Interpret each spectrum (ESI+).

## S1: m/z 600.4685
strong (>30%): 89.060 [C4H9O2+] 133.086 [C6H13O3+] 177.113 [C8H17O4+]
medium (5-30%): 69.059 102.128 131.070 [C6H11O3+] 391.244 482.757
-> Ion formula C30H66NO10+; adduct and structure open. It comes off at 1251 s. Collision energy 30.

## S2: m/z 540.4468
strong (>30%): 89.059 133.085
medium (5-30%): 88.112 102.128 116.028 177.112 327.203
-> Ion formula C28H62NO8+; adduct and structure open. It comes off at 1252 s. Collision energy 30.

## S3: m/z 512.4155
strong (>30%): 88.112 89.060 [C4H9O2+] 133.086 [C6H13O3+] 177.113 327.202
medium (5-30%): 102.127 312.900
-> Ion formula C26H58NO8+; adduct and structure open. Class: Organooxygen compounds. It comes off at 1251 s. Collision energy 30.

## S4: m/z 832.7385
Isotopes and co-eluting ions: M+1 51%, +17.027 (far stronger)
strong (>30%): 95.086 [C7H11+] 135.117 [C10H15+] 547.471 [C35H63O4+] 575.503 [C37H67O4+]
medium (5-30%): 97.102 [C7H13+] 111.117 [C8H15+] 112.000 115.036 184.072 439.138 549.484 673.570
-> triacylglycerol; TG 49:3; C52H94O6; [M+NH4]+. It comes off at 1253 s. Collision energy 30.

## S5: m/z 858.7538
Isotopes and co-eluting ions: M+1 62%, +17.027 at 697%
strong (>30%): 93.070 [C7H9+] 95.085 [C7H11+] 109.101 [C8H13+] 325.274 [C20H37O3+] 561.491 563.504 [C36H67O4+] 573.489 575.507 585.488 [C38H65O4+]
medium (5-30%): 97.101 [C7H13+] 107.086 [C8H11+] 121.101 [C9H13+] 123.117 [C9H15+] 135.117 [C10H15+] 149.133 [C11H17+] 163.149 [C12H19+] 233.226 [C17H29+] 261.221 [C18H29O+] 313.273 [C19H37O3+] 545.455 [C35H61O4+] 587.508 591.540
-> Level 3: TG 51:4 | C54H96O6 | [M+NH4]+. It comes off at 1250 s. Collision energy 30.

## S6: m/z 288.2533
strong (>30%): 88.076 [C4H10NO+] 106.086 [C4H12NO2+ (C12H22O lost)]
medium (5-30%): 51.035 66.037 75.096 117.967 227.201 [C14H27O2+ (C2H7NO lost)] 283.012 288.253 [C16H34NO3+ (precursor)]
-> Lauryl diethanolamide, CCCCCCCCCCCC(=O)N(CCO)CCO or a close isomer (C16H33NO3, [M+H]+). Class: Fatty Acyls. It comes off at 1252 s. Collision energy 30.
Candidates for C16H33NO3 [M+H]+, with the chance of each: Lauryl diethanolamide, CCCCCCCCCCCC(=O)N(CCO)CCO, p=0.15; none of these, p=0.85

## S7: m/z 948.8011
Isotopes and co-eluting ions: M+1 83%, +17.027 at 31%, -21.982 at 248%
strong (>30%): 102.128 107.086 [C8H11+] 109.102 [C8H13+] 117.069 [C9H9+] 119.086 [C9H11+] 121.101 [C9H13+] 131.086 [C10H11+] 133.102 [C10H13+] 145.101 [C11H13+] 159.117 [C12H15+] 201.164 [C15H21+] 341.307 [C24H39N+•] 629.550 [C41H73O4+]
medium (5-30%): 105.070 [C8H9+] 123.117 [C9H15+] 161.133 171.116 [C13H15+] 173.134 175.148 [C13H19+] 197.133 [C15H17+] 285.220 [C20H29O+] 363.287
-> Ion formula C61H106NO6+; adduct and structure open. Class: Glycerolipids. It comes off at 1250 s. Collision energy 30.

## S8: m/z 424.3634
strong (>30%): 88.112 89.059 95.031 96.074 133.086 239.148 [C10H23O6+ (C12H27N lost)]
-> Ion formula C22H50NO6+; adduct and structure open. It comes off at 1253 s. Collision energy 30.

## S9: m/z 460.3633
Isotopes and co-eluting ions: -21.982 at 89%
strong (>30%): 88.112 102.128 119.086 [C9H11+] 159.065 [C7H11O4+] 383.316 [C23H43O4+ (C2H7NO2 lost)]
-> Ion formula C25H50NO6+; adduct and structure open. It comes off at 1251 s. Collision energy 30.

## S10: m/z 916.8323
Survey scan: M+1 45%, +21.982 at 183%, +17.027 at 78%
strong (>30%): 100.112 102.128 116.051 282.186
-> Ion formula C58H110NO6+; adduct and structure open. Class: Glycerolipids. It comes off at 1253 s. Collision energy 30.

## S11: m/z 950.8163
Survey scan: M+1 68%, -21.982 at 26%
strong (>30%): 109.101 [C8H13+] 121.101 [C9H13+] 627.534 [C41H71O4+] 629.547 651.535 [C43H71O4+]
medium (5-30%): 105.070 [C8H9+] 107.085 [C8H11+] 119.086 [C9H11+] 123.117 [C9H15+] 133.102 [C10H13+] 135.117 [C10H15+] 149.132 [C11H17+] 161.133 [C12H17+] 163.148 [C12H19+] 173.133 [C13H17+] 175.148 [C13H19+] 287.237 [C20H31O+] 289.253 [C20H33O+] 339.292 [C24H37N+•] 625.521 631.564 [C41H75O4+] 653.551
-> Level 3: TG 58:7 | C61H104O6 | [M+NH4]+. It comes off at 1250 s. Collision energy 30.

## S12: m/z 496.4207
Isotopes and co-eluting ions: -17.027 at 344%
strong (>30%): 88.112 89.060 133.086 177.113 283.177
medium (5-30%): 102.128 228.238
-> Ion formula C26H58NO7+; adduct and structure open. It comes off at 1251 s. Collision energy 30.

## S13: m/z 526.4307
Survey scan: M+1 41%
strong (>30%): 89.060 133.086 327.202
medium (5-30%): 88.112 102.127 177.113 189.185 [C11H25O2+] 283.176 294.222
-> Ion C27H60NO8+, likely [M+NH4]+ of C27H56O8; structure open. It comes off at 1251 s. Collision energy 30.
Candidates for C27H56O8 [M+NH4]+, with the chance of each: CCCCCCCCCCCCCOCCOCCOCCOCCOCCOCCOCCO, p=0.19; CCCCCCCCCCCC(C)OCCOCCOCCOCCOCCOCCOCCO (in silico), p=0.10; none of these, p=0.71

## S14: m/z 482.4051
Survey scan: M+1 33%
strong (>30%): 89.060 133.086 177.112 283.175 [C12H27O7+ (C13H29N lost)]
medium (5-30%): 88.112 101.931 357.927 357.985
-> Ion formula C25H56NO7+; adduct and structure open. It comes off at 1252 s. Collision energy 30.

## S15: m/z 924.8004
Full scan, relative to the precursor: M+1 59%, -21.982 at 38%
strong (>30%): 109.101 [C8H13+] 603.535 [C39H71O4+] 611.503 [C40H67O4+] 639.534 [C42H71O4+]
medium (5-30%): 97.101 [C7H13+] 105.070 [C8H9+] 107.085 [C8H11+] 119.085 [C9H11+] 121.101 [C9H13+] 123.117 [C9H15+] 131.085 [C10H11+] 133.101 [C10H13+] 135.117 [C10H15+] 145.101 [C11H13+] 147.117 [C11H15+] 149.132 [C11H17+] 161.132 [C12H17+] 173.132 [C13H17+] 175.148 [C13H19+] 287.237 [C20H31O+] 605.548 [C39H73O4+] 625.520
-> Level 3: TG 56:6 | C59H102O6 | [M+NH4]+. It comes off at 1255 s. Collision energy 30.

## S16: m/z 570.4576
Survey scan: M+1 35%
strong (>30%): 89.059 [C4H9O2+] 133.086 [C6H13O3+] 177.112 [C8H17O4+]
medium (5-30%): 88.112 371.225 472.951 494.004
-> Ion C29H64NO9+, likely [M+NH4]+ of C29H60O9; structure open. It comes off at 1254 s. Collision energy 30.
Candidates for C29H60O9 [M+NH4]+, with the chance of each: CCCCCCCCCCCC(C)OCCOCCOCCOCCOCCOCCOCCOCCO, p=0.26; CCCCCCCCCCCCCOCCOCCOCCOCCOCCOCCOCCOCCO, p=0.14; CCCCCCCCCCC(CC)OCCOCCOCCOCCOCCOCCOCCOCCO (in silico), p=0.04; CCCCCCC(CCCCCC)OCCOCCOCCOCCOCCOCCOCCOCCO (in silico), p=0.03; none of these, p=0.53

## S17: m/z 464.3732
strong (>30%): 74.096 [C4H12N+] 88.112 [C5H14N+]
medium (5-30%): 102.128 [C6H16N+] 103.866 164.912
-> Ion formula C28H50NO4+; adduct and structure open. It comes off at 1254 s. Collision energy 30.

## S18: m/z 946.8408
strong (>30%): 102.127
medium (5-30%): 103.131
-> Unassigned. It comes off at 1254 s. Collision energy 30.

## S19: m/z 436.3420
strong (>30%): 54.082 88.112 102.128 119.969 149.023 [C8H5O3+] 158.903 417.146
-> Ion formula C26H46NO4+; adduct and structure open. It comes off at 1253 s. Collision energy 30.

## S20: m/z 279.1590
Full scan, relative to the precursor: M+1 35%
strong (>30%): 149.023 [C8H5O3+ (C8H18O lost)]
medium (5-30%): 71.922 93.995
-> Ion formula C16H23O4+; adduct and structure open. It comes off at 1253 s. Collision energy 30.
Candidates for C16H22O4 [M+H]+, with the chance of each: Dibutyl phthalate, CCCCOC(=O)c1ccccc1C(=O)OCCCC, p=0.26; Octyl hydrogen phthalate, CCCCCCCCOC(=O)c1ccccc1C(=O)O, p=0.05; Diisobutyl phthalate, CC(C)COC(=O)c1ccccc1C(=O)OCC(C)C, p=0.05; none of these, p=0.64

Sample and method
Instrument: Thermo Orbitrap ID-X Tribrid
Run type: pooled QC
Method: positive mode lipidomics, C18
Sample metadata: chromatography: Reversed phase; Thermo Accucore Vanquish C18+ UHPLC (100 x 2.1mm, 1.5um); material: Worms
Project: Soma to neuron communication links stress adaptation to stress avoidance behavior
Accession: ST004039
